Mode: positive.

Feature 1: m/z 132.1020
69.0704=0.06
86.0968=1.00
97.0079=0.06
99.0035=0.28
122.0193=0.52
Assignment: C6H14NO2+; most likely C6H13NO2 as [M+H]+. No structure assigned. Likely class: Carboxylic acids and derivatives. tR 6.5 min.
Ranked candidates for C6H13NO2 [M+H]+: Leucine, CC(C)CC(N)C(=O)O 30%; Isoleucine, CCC(C)C(N)C(=O)O 13%; Norleucine, CCCCC(N)C(=O)O 3%; none of these 54%
Peak assignments: m/z 69.0704 C5H9+; m/z 86.0968 C5H12N+

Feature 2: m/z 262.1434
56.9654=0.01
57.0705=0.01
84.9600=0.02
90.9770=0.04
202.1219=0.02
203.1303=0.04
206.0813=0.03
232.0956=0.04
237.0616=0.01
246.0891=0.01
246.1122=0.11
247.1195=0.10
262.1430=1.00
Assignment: C15H20NO3+; most likely C15H19NO3 as [M+H]+. No structure assigned. tR 6.7 min.
Peak assignments: m/z 57.0705 C4H9+; m/z 202.1219 C13H16NO+; m/z 203.1303 C13H17NO+•; m/z 206.0813 C11H12NO3+; m/z 246.1122 C14H16NO3+; m/z 247.1195 C14H17NO3+•; m/z 262.1430 precursor

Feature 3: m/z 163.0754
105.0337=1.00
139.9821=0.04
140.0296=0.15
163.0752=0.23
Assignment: Ion formula C10H11O2+; adduct and structure open. tR 6.8 min.
Ranked candidates: 3-hydroxypropyl benzoate, O=C(OCCCO)c1ccccc1 as [M+H-H2O]+ 5%; Benzoylacetone, CC(=O)CC(=O)c1ccccc1 as [M+H]+ 5%; Allyl benzoate, C=CCOC(=O)c1ccccc1 as [M+H]+ 4%; none of these 86%
Peak assignments: m/z 105.0337 C7H5O+; m/z 163.0752 precursor

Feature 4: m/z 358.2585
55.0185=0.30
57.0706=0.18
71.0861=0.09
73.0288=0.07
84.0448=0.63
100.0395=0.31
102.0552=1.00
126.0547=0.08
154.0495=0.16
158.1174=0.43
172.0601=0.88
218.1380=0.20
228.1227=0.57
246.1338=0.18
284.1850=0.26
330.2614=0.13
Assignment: C19H36NO5+; most likely C19H35NO5 as [M+H]+. No structure assigned. tR 6.9 min.
Peak assignments: m/z 55.0185 C3H3O+; m/z 57.0706 C4H9+; m/z 71.0861 C5H11+; m/z 73.0288 C3H5O2+; m/z 84.0448 C4H6NO+; m/z 100.0395 C4H6NO2+; m/z 102.0552 C4H8NO2+; m/z 126.0547 C6H8NO2+; m/z 154.0495 C7H8NO3+; m/z 158.1174 C8H16NO2+; m/z 172.0601 C7H10NO4+; m/z 218.1380 C10H20NO4+; m/z 228.1227 C11H18NO4+; m/z 246.1338 C11H20NO5+; m/z 284.1850 C15H26NO4+

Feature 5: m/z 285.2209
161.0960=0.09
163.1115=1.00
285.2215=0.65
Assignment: Ion formula C20H29O+; adduct and structure open. tR 6.9 min.
Peak assignments: m/z 161.0960 C11H13O+; m/z 163.1115 C11H15O+; m/z 285.2215 precursor

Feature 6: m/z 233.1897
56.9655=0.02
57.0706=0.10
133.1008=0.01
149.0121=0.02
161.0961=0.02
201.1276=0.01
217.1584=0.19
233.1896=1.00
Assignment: Ion formula C16H25O+; adduct and structure open. tR 7.0 min.
Peak assignments: m/z 57.0706 C4H9+; m/z 133.1008 C10H13+; m/z 161.0961 C11H13O+; m/z 217.1584 C15H21O+; m/z 233.1896 precursor

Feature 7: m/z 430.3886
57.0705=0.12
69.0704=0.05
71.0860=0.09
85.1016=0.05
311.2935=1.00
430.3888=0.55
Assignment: Ion formula C25H52NO4+; adduct and structure open. tR 7.5 min.
Peak assignments: m/z 57.0705 C4H9+; m/z 69.0704 C5H9+; m/z 71.0860 C5H11+; m/z 85.1016 C6H13+; m/z 311.2935 C20H39O2+; m/z 430.3888 precursor

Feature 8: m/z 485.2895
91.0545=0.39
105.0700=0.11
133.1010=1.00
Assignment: Level 3: C29H40O6 | [M+H]+ | CCCc1ccc(C2OC(C(O)CO)C3OC(c4ccc(CCC)cc4)OC(CCC)C3O2)cc1 or isomer. tR 7.5 min.
Peak assignments: m/z 91.0545 C7H7+; m/z 105.0700 C8H9+; m/z 133.1010 C10H13+

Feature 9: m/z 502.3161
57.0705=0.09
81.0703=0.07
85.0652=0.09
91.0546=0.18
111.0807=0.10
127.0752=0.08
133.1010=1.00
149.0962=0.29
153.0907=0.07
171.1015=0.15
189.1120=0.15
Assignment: C29H40O6, [M+NH4]+: CCCc1ccc(C2OC(C(O)CO)C3OC(c4ccc(CCC)cc4)OC(CCC)C3O2)cc1 or an isomer (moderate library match). tR 7.5 min.
Peak assignments: m/z 85.0652 C5H9O+; m/z 91.0546 C7H7+; m/z 133.1010 C10H13+; m/z 149.0962 C10H13O+; m/z 153.0907 C9H13O2+; m/z 171.1015 C9H15O3+; m/z 189.1120 C9H17O4+

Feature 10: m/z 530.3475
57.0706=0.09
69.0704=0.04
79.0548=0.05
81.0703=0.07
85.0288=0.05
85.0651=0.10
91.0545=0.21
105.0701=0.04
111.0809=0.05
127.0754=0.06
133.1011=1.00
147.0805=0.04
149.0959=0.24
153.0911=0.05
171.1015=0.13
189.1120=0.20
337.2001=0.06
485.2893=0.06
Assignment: C31H48NO6+; most likely C31H44O6 as [M+NH4]+. No structure assigned. tR 7.5 min.
Peak assignments: m/z 57.0706 C4H9+; m/z 69.0704 C5H9+; m/z 79.0548 C6H7+; m/z 81.0703 C6H9+; m/z 85.0288 C4H5O2+; m/z 85.0651 C5H9O+; m/z 91.0545 C7H7+; m/z 105.0701 C8H9+; m/z 111.0809 C7H11O+; m/z 127.0754 C7H11O2+; m/z 133.1011 C10H13+; m/z 147.0805 C10H11O+; m/z 149.0959 C10H13O+; m/z 153.0911 C9H13O2+; m/z 171.1015 C9H15O3+; m/z 189.1120 C9H17O4+; m/z 337.2001 C19H29O5+; m/z 485.2893 C29H41O6+

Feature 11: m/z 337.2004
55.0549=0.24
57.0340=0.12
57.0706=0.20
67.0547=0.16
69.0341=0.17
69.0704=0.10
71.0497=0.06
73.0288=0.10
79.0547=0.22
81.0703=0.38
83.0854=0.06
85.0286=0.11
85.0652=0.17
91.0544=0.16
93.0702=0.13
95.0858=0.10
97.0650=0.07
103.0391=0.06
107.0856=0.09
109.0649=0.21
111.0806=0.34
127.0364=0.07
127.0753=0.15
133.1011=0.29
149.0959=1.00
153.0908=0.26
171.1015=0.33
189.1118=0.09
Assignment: C19H29O5+; most likely C19H28O5 as [M+H]+. No structure assigned. tR 7.6 min.
Peak assignments: m/z 55.0549 C4H7+; m/z 57.0340 C3H5O+; m/z 57.0706 C4H9+; m/z 67.0547 C5H7+; m/z 69.0341 C4H5O+; m/z 69.0704 C5H9+; m/z 71.0497 C4H7O+; m/z 73.0288 C3H5O2+; m/z 79.0547 C6H7+; m/z 81.0703 C6H9+; m/z 83.0854 C6H11+; m/z 85.0286 C4H5O2+; m/z 85.0652 C5H9O+; m/z 91.0544 C7H7+; m/z 93.0702 C7H9+; m/z 95.0858 C7H11+; m/z 97.0650 C6H9O+; m/z 103.0391 C4H7O3+; m/z 107.0856 C8H11+; m/z 109.0649 C7H9O+; m/z 111.0806 C7H11O+; m/z 127.0753 C7H11O2+; m/z 133.1011 C10H13+; m/z 149.0959 C10H13O+; m/z 153.0908 C9H13O2+; m/z 171.1015 C9H15O3+; m/z 189.1118 C9H17O4+

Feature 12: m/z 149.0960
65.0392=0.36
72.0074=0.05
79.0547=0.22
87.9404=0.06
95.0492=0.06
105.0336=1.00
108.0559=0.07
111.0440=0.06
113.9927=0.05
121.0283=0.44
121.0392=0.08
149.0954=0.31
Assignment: Ion formula C10H13O+; adduct and structure open. tR 7.6 min.
Ranked candidates for C10H12O [M+H]+: Cuminaldehyde, CC(C)c1ccc(C=O)cc1 25%; Butyrophenone, CCCC(=O)c1ccccc1 5%; none of these 70%
Peak assignments: m/z 65.0392 C5H5+; m/z 79.0547 C6H7+; m/z 95.0492 C6H7O+; m/z 105.0336 C7H5O+; m/z 149.0954 precursor

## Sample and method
MS platform: Q Exactive Plus
This injection: material: backyard soil; state: CA; extract: methanol/dichloromethane/ethyl acetate/acetonitrile 1:1:1:1; setting: city: Rio Linda; method: C18 reverse phase, positive mode, Q Exactive Plus
Dataset: Universtiy of Oklahoma USA soils 2019
